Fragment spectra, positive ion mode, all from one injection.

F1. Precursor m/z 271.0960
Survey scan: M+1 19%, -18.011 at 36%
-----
1) 253.1408=4
2) 203.0338=100 = C11H7O4+ (C5H8 lost)
-----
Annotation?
Ion formula C16H15O4+; adduct and structure open. Likely class: Coumarins and derivatives. Observed at 5265 s. CE 35.
Possible structures for C16H14O4 [M+H]+ (probability): Imperatorin, CC(C)=CCOc1c2occc2cc2ccc(=O)oc12 10%; isoimperatorin, CC(C)=CCOc1c2ccoc2cc2oc(=O)ccc12 10%; not listed 80%

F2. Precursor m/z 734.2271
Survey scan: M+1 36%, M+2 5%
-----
1) 603.2979=31
2) 602.3010=100 = C33H39FN6O4+•
3) 584.2816=3
4) 465.2864=5
5) 464.2668=21
6) 446.2569=6
7) 428.1849=7
8) 410.2380=9
9) 333.2675=5
10) 332.2000=33
11) 314.1956=22 = C9H25FN7O4+
12) 296.2101=9 = C11H27FN5O3+
13) 284.2231=4 = C16H30NO3+
14) 271.0812=9
-----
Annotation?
Ion C33H40BrF3N7O4+; neutral C33H39BrF3N7O4, RDBE 16; structure open. Observed at 2587 s. CE 35.

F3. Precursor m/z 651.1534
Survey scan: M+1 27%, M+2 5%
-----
1) 565.1939=5 = C31H28F3N2O5+ (CH3KS lost)
2) 519.1560=65
3) 475.2735=3
4) 433.2172=6
5) 271.0816=100
-----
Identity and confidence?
Level 4: C32H31F3N2O5S | [M+K]+. Observed at 3271 s. CE 35.

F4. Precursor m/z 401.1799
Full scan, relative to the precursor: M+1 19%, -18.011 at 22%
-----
1) 383.1709=100 = C19H27O8+ (H2O lost)
2) 365.2879=5
-----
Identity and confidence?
Level 4: C19H28O9 | [M+H]+. Observed at 2511 s. CE 35.

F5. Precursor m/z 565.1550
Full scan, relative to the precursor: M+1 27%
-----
1) 433.1089=51
2) 403.0958=5
3) 271.0812=100 = C12H15O7+
-----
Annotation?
Ion formula C26H29O14+; adduct and structure open. Observed at 2901 s. CE 35.
Possible structures for C26H28O14 [M+H]+ (probability): Genistein 7-O-glucoside-4'-O-apioside, O=c1c(-c2ccc(OC3OCC(O)(CO)C3O)cc2)coc2cc(OC3OC(CO)C(O)C(O)C3O)cc(O)c12 18%; O=c1c(-c2ccc(OC3OCC(O)(CO)C3O)cc2)coc2cc(O)cc(OC3OC(CO)C(O)C(O)C3O)c12 3%; not listed 79%

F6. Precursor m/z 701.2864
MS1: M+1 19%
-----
1) 681.2833=23 = C38H39F2N6O2S+ (HF lost)
2) 639.4540=4
3) 610.7487=10
4) 572.3266=10 = C36H40N6O+•
5) 531.1401=100
6) 530.1163=41 = C29H19F3N3O2S+ (C9H21N3 lost)
7) 361.1827=23
8) 360.4291=9
-----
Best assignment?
Best formula C38H39F3N6O2S as [M+H]+; not identified further. Observed at 1123 s. CE 35.

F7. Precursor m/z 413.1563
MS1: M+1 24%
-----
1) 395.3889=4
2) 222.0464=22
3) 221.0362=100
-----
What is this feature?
Ion formula C21H26NaO7+; adduct and structure open. Observed at 5616 s. CE 35.

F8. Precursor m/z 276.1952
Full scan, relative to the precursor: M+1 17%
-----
1) 258.1862=100 = C17H24NO+ (H2O lost)
2) 248.2091=23
3) 234.1794=9
4) 232.1323=6 = C14H18NO2+ (C3H8 lost)
5) 230.2031=15
6) 220.1979=8
7) 206.1855=3
8) 204.2206=4
9) 192.0650=14
10) 191.1521=24
11) 190.0996=23 = C12H14O2+•
12) 178.0797=22
13) 176.1452=11
14) 165.0064=5
15) 163.9893=3
16) 160.0466=4
17) 149.9936=5
-----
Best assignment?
Ion formula C17H26NO2+; adduct and structure open. Observed at 4823 s. CE 35.

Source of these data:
Listed for the study as a whole: Petroselinum crispum, blank sample
MS platform: LTQ-FT (Thermo Fisher Scientific)
Run details: treatment: cultivation shelf grown; cultivar: Paramount; tissue: root; organism: Petroselinum crispum
Project: LC-MS analysis of parsley
